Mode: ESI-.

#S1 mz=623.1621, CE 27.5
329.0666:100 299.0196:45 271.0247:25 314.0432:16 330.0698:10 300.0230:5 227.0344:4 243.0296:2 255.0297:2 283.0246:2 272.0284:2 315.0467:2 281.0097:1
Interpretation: C28H31O16-; most likely C28H32O16 as [M-H]-. No structure assigned. Estimated probability 0.99.
Fragment ions: m/z 329.0666 C17H13O7- | m/z 314.0432 C16H10O7-• | m/z 227.0344 C13H7O4-

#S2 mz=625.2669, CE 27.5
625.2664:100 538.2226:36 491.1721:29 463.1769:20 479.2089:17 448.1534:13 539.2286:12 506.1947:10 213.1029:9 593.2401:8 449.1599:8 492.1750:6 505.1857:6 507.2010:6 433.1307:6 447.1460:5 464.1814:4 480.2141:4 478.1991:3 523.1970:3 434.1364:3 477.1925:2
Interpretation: C35H37N4O7-; most likely C35H38N4O7 as [M-H]-. No structure assigned. Estimated probability 0.94.
Fragment ions: m/z 625.2664 C35H37N4O7- precursor | m/z 593.2401 C34H33N4O6- loss of CH4O | m/z 538.2226 C33H32NO6- loss of C2H5N3O | m/z 523.1970 C30H27N4O5- loss of C5H10O2 | m/z 507.2010 C27H29N3O7-• | m/z 506.1947 C27H28N3O7- loss of C8H9N | m/z 505.1857 C27H27N3O7-• | m/z 491.1721 C29H23N4O4- loss of C6H14O3 | m/z 479.2089 C29H27N4O3- loss of C6H10O4 | m/z 478.1991 C26H28N3O6- loss of C9H9NO | m/z 449.1599 C26H25O7- loss of C9H12N4 | m/z 434.1364 C23H20N3O6- loss of C12H17NO | m/z 213.1029 C13H13N2O-

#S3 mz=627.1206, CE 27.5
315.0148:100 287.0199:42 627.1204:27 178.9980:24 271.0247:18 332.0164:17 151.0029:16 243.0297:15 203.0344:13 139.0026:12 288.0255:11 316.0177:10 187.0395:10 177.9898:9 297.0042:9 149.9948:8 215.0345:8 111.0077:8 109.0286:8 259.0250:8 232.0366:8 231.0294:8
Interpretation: C26H27O18-; most likely C26H28O18 as [M-H]-. No structure assigned. Estimated probability 0.99.
Fragment ions: m/z 627.1204 C26H27O18- precursor | m/z 332.0164 C15H8O9-• | m/z 259.0250 C13H7O6- | m/z 243.0297 C13H7O5- | m/z 231.0294 C12H7O5- | m/z 215.0345 C12H7O4- | m/z 203.0344 C11H7O4- | m/z 187.0395 C11H7O3- | m/z 109.0286 C6H5O2-

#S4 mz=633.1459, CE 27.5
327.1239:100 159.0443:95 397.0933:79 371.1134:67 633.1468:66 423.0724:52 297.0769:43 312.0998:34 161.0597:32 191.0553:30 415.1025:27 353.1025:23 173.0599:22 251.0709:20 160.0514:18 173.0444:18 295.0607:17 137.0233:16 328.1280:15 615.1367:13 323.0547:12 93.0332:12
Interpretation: C29H29O16-; most likely C29H30O16 as [M-H]-. No structure assigned. Estimated probability 0.99.
Fragment ions: m/z 633.1468 C29H29O16- precursor | m/z 615.1367 C29H27O15- loss of H2O | m/z 423.0724 C22H15O9- | m/z 415.1025 C21H19O9- | m/z 397.0933 C21H17O8- | m/z 371.1134 C20H19O7- | m/z 353.1025 C20H17O6- | m/z 327.1239 C19H19O5- | m/z 312.0998 C18H16O5-• | m/z 297.0769 C17H13O5- | m/z 295.0607 C17H11O5- | m/z 251.0709 C16H11O3- | m/z 191.0553 C7H11O6- | m/z 173.0599 C11H9O2- | m/z 159.0443 C10H7O2-

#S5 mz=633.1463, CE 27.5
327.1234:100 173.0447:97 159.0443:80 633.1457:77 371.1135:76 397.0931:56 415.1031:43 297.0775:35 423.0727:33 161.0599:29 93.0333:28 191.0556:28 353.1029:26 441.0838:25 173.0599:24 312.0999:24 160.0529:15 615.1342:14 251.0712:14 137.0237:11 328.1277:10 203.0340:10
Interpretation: C29H29O16-; most likely C29H30O16 as [M-H]-. No structure assigned. Estimated probability 0.99.
Fragment ions: m/z 633.1457 C29H29O16- precursor | m/z 615.1342 C29H27O15- loss of H2O | m/z 441.0838 C22H17O10- loss of C7H12O6 | m/z 423.0727 C22H15O9- | m/z 415.1031 C21H19O9- | m/z 397.0931 C21H17O8- | m/z 371.1135 C20H19O7- | m/z 353.1029 C20H17O6- | m/z 327.1234 C19H19O5- | m/z 312.0999 C18H16O5-• | m/z 297.0775 C17H13O5- | m/z 251.0712 C16H11O3- | m/z 203.0340 C11H7O4- | m/z 191.0556 C7H11O6- | m/z 173.0599 C11H9O2- | m/z 173.0447 C7H9O5- | m/z 161.0599 C10H9O2- | m/z 160.0529 C10H8O2-• | m/z 159.0443 C10H7O2- | m/z 137.0237 C7H5O3-

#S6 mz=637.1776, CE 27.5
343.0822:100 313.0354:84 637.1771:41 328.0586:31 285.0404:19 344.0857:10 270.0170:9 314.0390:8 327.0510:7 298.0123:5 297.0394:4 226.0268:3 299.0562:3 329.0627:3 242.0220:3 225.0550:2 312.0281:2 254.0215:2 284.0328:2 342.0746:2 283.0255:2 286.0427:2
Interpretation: C29H33O16-; most likely C29H34O16 as [M-H]-. No structure assigned. Estimated probability 0.99.
Fragment ions: m/z 637.1771 C29H33O16- precursor | m/z 343.0822 C18H15O7- | m/z 328.0586 C17H12O7-• | m/z 327.0510 C17H11O7- | m/z 313.0354 C16H9O7- | m/z 297.0394 C16H9O6- | m/z 285.0404 C15H9O6-

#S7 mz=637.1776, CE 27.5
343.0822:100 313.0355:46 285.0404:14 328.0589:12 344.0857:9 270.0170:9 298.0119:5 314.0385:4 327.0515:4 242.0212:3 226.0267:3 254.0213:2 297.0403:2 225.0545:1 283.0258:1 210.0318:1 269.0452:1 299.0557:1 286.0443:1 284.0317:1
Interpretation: C29H33O16-; most likely C29H34O16 as [M-H]-. No structure assigned. Estimated probability 0.99.
Fragment ions: m/z 343.0822 C18H15O7- | m/z 328.0589 C17H12O7-• | m/z 313.0355 C16H9O7- | m/z 285.0404 C15H9O6-

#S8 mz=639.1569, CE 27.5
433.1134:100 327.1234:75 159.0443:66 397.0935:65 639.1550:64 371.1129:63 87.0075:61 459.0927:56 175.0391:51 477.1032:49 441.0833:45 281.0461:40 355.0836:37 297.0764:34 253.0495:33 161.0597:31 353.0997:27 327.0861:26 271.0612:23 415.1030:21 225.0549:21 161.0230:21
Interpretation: C28H31O17-; most likely C28H32O17 as [M-H]-. No structure assigned. Estimated probability 0.96.
Fragment ions: m/z 639.1550 C28H31O17- precursor | m/z 477.1032 C22H21O12- loss of C6H10O5 | m/z 459.0927 C22H19O11- loss of C6H12O6 | m/z 441.0833 C22H17O10- loss of C6H14O7 | m/z 433.1134 C21H21O10- | m/z 415.1030 C21H19O9- | m/z 397.0935 C21H17O8- | m/z 371.1129 C20H19O7- | m/z 327.1234 C19H19O5- | m/z 297.0764 C17H13O5- | m/z 281.0461 C16H9O5- | m/z 271.0612 C15H11O5- | m/z 225.0549 C14H9O3- | m/z 175.0391 C10H7O3- | m/z 159.0443 C10H7O2-

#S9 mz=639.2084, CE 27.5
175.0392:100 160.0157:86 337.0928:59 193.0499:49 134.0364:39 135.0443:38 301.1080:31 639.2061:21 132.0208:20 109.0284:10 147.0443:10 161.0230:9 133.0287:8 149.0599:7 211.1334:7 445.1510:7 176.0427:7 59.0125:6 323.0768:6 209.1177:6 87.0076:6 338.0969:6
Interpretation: Ion formula C33H35O13-; adduct and structure open. Estimated probability 0.99.
Fragment ions: m/z 639.2061 C33H35O13- precursor | m/z 445.1510 C23H25O9- loss of C10H10O4 | m/z 337.0928 C16H17O8- | m/z 323.0768 C15H15O8- | m/z 301.1080 C17H17O5- | m/z 211.1334 C12H19O3- | m/z 209.1177 C12H17O3- | m/z 193.0499 C10H9O4- | m/z 175.0392 C10H7O3- | m/z 149.0599 C9H9O2- | m/z 147.0443 C9H7O2- | m/z 135.0443 C8H7O2- | m/z 134.0364 C8H6O2-• | m/z 133.0287 C8H5O2-

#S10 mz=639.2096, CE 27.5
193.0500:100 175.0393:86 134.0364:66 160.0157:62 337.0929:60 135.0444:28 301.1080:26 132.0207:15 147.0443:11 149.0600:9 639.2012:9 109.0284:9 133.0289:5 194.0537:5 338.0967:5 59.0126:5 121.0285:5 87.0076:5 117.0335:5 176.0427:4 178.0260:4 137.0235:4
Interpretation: Ion formula C33H35O13-; adduct and structure open. Estimated probability 0.99.
Fragment ions: m/z 639.2012 C33H35O13- precursor | m/z 337.0929 C16H17O8- | m/z 301.1080 C17H17O5- | m/z 193.0500 C10H9O4- | m/z 175.0393 C10H7O3- | m/z 149.0600 C9H9O2- | m/z 147.0443 C9H7O2- | m/z 137.0235 C7H5O3- | m/z 135.0444 C8H7O2- | m/z 134.0364 C8H6O2-• | m/z 133.0289 C8H5O2-

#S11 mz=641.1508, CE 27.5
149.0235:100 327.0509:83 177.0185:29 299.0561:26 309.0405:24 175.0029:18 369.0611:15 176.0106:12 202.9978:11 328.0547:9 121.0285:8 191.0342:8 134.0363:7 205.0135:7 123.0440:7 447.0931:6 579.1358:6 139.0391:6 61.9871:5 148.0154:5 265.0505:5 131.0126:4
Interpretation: Ion formula C31H29O15-; adduct and structure open. Estimated probability 0.93.
Fragment ions: m/z 447.0931 C21H19O11- loss of C10H10O4 | m/z 369.0611 C19H13O8- | m/z 327.0509 C17H11O7- | m/z 309.0405 C17H9O6- | m/z 299.0561 C16H11O6- | m/z 265.0505 C16H9O4- | m/z 191.0342 C10H7O4- | m/z 177.0185 C9H5O4- | m/z 149.0235 C8H5O3- | m/z 139.0391 C7H7O3-

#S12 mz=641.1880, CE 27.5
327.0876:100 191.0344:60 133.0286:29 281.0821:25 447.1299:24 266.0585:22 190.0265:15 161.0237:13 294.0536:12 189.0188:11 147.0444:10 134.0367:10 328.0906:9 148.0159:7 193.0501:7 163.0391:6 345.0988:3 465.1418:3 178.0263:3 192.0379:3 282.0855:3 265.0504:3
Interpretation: C32H33O14-; most likely C32H34O14 as [M-H]-. No structure assigned. Estimated probability 0.94.
Fragment ions: m/z 447.1299 C22H23O10- loss of C10H10O4 | m/z 327.0876 C18H15O6- | m/z 294.0536 C17H10O5-• | m/z 281.0821 C17H13O4- | m/z 266.0585 C16H10O4-• | m/z 193.0501 C10H9O4- | m/z 191.0344 C10H7O4- | m/z 190.0265 C10H6O4-• | m/z 163.0391 C9H7O3- | m/z 161.0237 C9H5O3- | m/z 147.0444 C9H7O2- | m/z 133.0286 C8H5O2-

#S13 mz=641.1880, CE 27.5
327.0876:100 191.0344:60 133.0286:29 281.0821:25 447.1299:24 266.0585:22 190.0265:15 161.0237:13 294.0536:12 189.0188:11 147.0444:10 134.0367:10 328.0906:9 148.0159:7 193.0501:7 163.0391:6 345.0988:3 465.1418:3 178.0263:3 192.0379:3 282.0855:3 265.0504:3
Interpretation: C32H33O14-; most likely C32H34O14 as [M-H]-. No structure assigned. Estimated probability 0.94.
Fragment ions: m/z 447.1299 C22H23O10- loss of C10H10O4 | m/z 327.0876 C18H15O6- | m/z 294.0536 C17H10O5-• | m/z 281.0821 C17H13O4- | m/z 266.0585 C16H10O4-• | m/z 193.0501 C10H9O4- | m/z 191.0344 C10H7O4- | m/z 190.0265 C10H6O4-• | m/z 163.0391 C9H7O3- | m/z 161.0237 C9H5O3- | m/z 147.0444 C9H7O2- | m/z 133.0286 C8H5O2-

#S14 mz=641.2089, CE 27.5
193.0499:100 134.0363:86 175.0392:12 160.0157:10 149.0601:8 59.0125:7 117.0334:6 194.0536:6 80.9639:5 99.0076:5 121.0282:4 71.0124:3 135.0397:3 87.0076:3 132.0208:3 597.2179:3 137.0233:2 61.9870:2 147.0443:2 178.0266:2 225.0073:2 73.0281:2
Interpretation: Ion formula C29H37O16-; adduct and structure open. Estimated probability 0.98.
Fragment ions: m/z 193.0499 C10H9O4- | m/z 175.0392 C10H7O3- | m/z 149.0601 C9H9O2- | m/z 134.0363 C8H6O2-•

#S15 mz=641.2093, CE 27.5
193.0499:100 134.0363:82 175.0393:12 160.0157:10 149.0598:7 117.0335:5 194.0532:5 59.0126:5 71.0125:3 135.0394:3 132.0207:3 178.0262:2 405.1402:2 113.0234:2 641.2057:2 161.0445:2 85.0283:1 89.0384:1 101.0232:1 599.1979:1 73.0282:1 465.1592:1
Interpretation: Ion formula C29H37O16-; adduct and structure open. Estimated probability 0.98.
Fragment ions: m/z 641.2057 C29H37O16- precursor | m/z 193.0499 C10H9O4- | m/z 175.0393 C10H7O3- | m/z 149.0598 C9H9O2- | m/z 134.0363 C8H6O2-•

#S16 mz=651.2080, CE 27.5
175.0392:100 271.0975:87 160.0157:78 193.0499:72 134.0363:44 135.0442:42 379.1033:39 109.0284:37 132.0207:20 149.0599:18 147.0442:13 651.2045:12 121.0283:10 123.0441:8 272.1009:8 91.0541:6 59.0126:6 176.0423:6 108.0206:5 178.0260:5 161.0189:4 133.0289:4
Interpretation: Ion formula C34H35O13-; adduct and structure open. Estimated probability 1.00.
Fragment ions: m/z 651.2045 C34H35O13- precursor | m/z 379.1033 C18H19O9- | m/z 271.0975 C16H15O4- | m/z 193.0499 C10H9O4- | m/z 175.0392 C10H7O3- | m/z 149.0599 C9H9O2- | m/z 147.0442 C9H7O2- | m/z 135.0442 C8H7O2- | m/z 134.0363 C8H6O2-• | m/z 133.0289 C8H5O2-

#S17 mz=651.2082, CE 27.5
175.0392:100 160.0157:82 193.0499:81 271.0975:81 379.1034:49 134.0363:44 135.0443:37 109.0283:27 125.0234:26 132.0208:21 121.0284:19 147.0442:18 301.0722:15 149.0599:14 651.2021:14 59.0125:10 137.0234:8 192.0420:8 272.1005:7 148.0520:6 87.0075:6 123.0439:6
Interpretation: Ion formula C34H35O13-; adduct and structure open. Estimated probability 1.00.
Fragment ions: m/z 651.2021 C34H35O13- precursor | m/z 379.1034 C18H19O9- | m/z 301.0722 C16H13O6- | m/z 271.0975 C16H15O4- | m/z 193.0499 C10H9O4- | m/z 175.0392 C10H7O3- | m/z 149.0599 C9H9O2- | m/z 147.0442 C9H7O2- | m/z 137.0234 C7H5O3- | m/z 135.0443 C8H7O2- | m/z 134.0363 C8H6O2-•

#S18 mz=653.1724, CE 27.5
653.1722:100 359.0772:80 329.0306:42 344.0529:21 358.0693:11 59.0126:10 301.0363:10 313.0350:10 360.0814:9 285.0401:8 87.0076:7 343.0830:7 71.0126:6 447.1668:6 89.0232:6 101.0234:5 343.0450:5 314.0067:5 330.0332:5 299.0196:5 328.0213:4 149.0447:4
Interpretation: C29H33O17-; most likely C29H34O17 as [M-H]-. No structure assigned. Estimated probability 0.99.
Fragment ions: m/z 653.1722 C29H33O17- precursor | m/z 447.1668 C23H27O9- | m/z 359.0772 C18H15O8- | m/z 358.0693 C18H14O8-• | m/z 344.0529 C17H12O8-• | m/z 343.0830 C18H15O7- | m/z 343.0450 C17H11O8- | m/z 329.0306 C16H9O8- | m/z 313.0350 C16H9O7- | m/z 301.0363 C15H9O7- | m/z 285.0401 C15H9O6- | m/z 149.0447 C5H9O5-

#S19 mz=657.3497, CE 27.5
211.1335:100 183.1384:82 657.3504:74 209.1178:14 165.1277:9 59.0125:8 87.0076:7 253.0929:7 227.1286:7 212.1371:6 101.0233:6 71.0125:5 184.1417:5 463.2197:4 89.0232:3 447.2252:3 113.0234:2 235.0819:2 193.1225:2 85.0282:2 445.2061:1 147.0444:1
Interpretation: C33H53O13-; most likely C33H54O13 as [M-H]-. No structure assigned. Estimated probability 0.96.
Fragment ions: m/z 657.3504 C33H53O13- precursor | m/z 463.2197 C21H35O11- loss of C12H18O2 | m/z 253.0929 C9H17O8- | m/z 227.1286 C12H19O4- | m/z 211.1335 C12H19O3- | m/z 209.1178 C12H17O3- | m/z 183.1384 C11H19O2- | m/z 165.1277 C11H17O-

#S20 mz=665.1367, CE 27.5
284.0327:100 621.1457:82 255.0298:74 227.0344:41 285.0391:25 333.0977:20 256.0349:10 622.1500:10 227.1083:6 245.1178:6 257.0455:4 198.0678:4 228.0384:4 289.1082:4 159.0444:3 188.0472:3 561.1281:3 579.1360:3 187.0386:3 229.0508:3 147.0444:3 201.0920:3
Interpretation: C29H29O18-; most likely C29H30O18 as [M-H]-. No structure assigned. Class: Flavonoids. Estimated probability 0.97.
Fragment ions: m/z 621.1457 C28H29O16- loss of CO2 | m/z 333.0977 C17H17O7- | m/z 284.0327 C15H8O6-• | m/z 257.0455 C14H9O5- | m/z 245.1178 C15H17O3- | m/z 227.1083 C15H15O2- | m/z 227.0344 C13H7O4-

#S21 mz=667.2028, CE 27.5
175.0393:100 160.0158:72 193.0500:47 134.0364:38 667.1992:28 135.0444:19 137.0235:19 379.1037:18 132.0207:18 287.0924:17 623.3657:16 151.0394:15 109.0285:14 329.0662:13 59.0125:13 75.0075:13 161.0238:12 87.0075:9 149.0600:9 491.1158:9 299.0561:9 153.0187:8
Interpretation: C34H35O14-; most likely C34H36O14 as [M-H]-. No structure assigned. Estimated probability 0.99.
Fragment ions: m/z 667.1992 C34H35O14- precursor | m/z 379.1037 C18H19O9- | m/z 329.0662 C17H13O7- | m/z 299.0561 C16H11O6- | m/z 287.0924 C16H15O5- | m/z 193.0500 C10H9O4- | m/z 175.0393 C10H7O3- | m/z 161.0238 C9H5O3- | m/z 153.0187 C7H5O4- | m/z 151.0394 C8H7O3- | m/z 149.0600 C9H9O2- | m/z 137.0235 C7H5O3- | m/z 135.0444 C8H7O2- | m/z 134.0364 C8H6O2-• | m/z 109.0285 C6H5O2-

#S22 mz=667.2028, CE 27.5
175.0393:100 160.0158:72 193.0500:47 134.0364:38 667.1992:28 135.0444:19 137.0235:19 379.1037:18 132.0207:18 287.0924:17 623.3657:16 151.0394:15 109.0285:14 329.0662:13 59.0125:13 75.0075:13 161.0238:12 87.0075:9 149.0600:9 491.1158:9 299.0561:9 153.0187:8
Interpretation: C34H35O14-; most likely C34H36O14 as [M-H]-. No structure assigned. Estimated probability 0.99.
Fragment ions: m/z 667.1992 C34H35O14- precursor | m/z 379.1037 C18H19O9- | m/z 329.0662 C17H13O7- | m/z 299.0561 C16H11O6- | m/z 287.0924 C16H15O5- | m/z 193.0500 C10H9O4- | m/z 175.0393 C10H7O3- | m/z 161.0238 C9H5O3- | m/z 153.0187 C7H5O4- | m/z 151.0394 C8H7O3- | m/z 149.0600 C9H9O2- | m/z 137.0235 C7H5O3- | m/z 135.0444 C8H7O2- | m/z 134.0364 C8H6O2-• | m/z 109.0285 C6H5O2-

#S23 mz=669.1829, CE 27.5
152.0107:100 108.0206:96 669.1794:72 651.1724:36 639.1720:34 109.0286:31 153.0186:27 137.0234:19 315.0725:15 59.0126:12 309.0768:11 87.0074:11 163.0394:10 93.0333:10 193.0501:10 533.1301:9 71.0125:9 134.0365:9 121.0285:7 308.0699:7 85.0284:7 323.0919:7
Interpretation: C33H33O15-; most likely C33H34O15 as [M-H]-. No structure assigned. Estimated probability 0.91.
Fragment ions: m/z 669.1794 C33H33O15- precursor | m/z 651.1724 C33H31O14- loss of H2O | m/z 639.1720 C32H31O14- loss of CH2O | m/z 533.1301 C25H25O13- loss of C8H8O2 | m/z 323.0919 C19H15O5- | m/z 315.0725 C13H15O9- | m/z 309.0768 C18H13O5- | m/z 193.0501 C10H9O4- | m/z 163.0394 C9H7O3- | m/z 153.0186 C7H5O4- | m/z 152.0107 C7H4O4-• | m/z 137.0234 C7H5O3- | m/z 121.0285 C7H5O2- | m/z 109.0286 C6H5O2-

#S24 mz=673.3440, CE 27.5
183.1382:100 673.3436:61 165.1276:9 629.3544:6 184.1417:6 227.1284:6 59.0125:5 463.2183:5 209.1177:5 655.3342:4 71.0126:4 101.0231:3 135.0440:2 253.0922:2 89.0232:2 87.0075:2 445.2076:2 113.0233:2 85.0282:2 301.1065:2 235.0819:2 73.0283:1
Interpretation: C33H53O14-; most likely C33H54O14 as [M-H]-. No structure assigned. Estimated probability 0.97.
Fragment ions: m/z 673.3436 C33H53O14- precursor | m/z 655.3342 C33H51O13- loss of H2O | m/z 629.3544 C32H53O12- loss of CO2 | m/z 463.2183 C21H35O11- | m/z 227.1284 C12H19O4- | m/z 209.1177 C12H17O3- | m/z 183.1382 C11H19O2- | m/z 165.1276 C11H17O-

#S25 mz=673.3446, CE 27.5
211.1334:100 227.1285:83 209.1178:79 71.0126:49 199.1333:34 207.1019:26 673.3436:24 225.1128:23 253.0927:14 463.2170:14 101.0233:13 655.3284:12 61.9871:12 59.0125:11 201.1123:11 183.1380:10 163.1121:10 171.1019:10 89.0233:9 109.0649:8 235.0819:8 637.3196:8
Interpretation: Ion formula C33H53O14-; adduct and structure open. Estimated probability 0.93.
Fragment ions: m/z 673.3436 C33H53O14- precursor | m/z 463.2170 C21H35O11- | m/z 253.0927 C9H17O8- | m/z 235.0819 C9H15O7- | m/z 227.1285 C12H19O4- | m/z 225.1128 C12H17O4- | m/z 211.1334 C12H19O3- | m/z 209.1178 C12H17O3- | m/z 207.1019 C12H15O3- | m/z 201.1123 C10H17O4- | m/z 199.1333 C11H19O3- | m/z 183.1380 C11H19O2- | m/z 171.1019 C9H15O3- | m/z 163.1121 C11H15O- | m/z 109.0649 C7H9O-
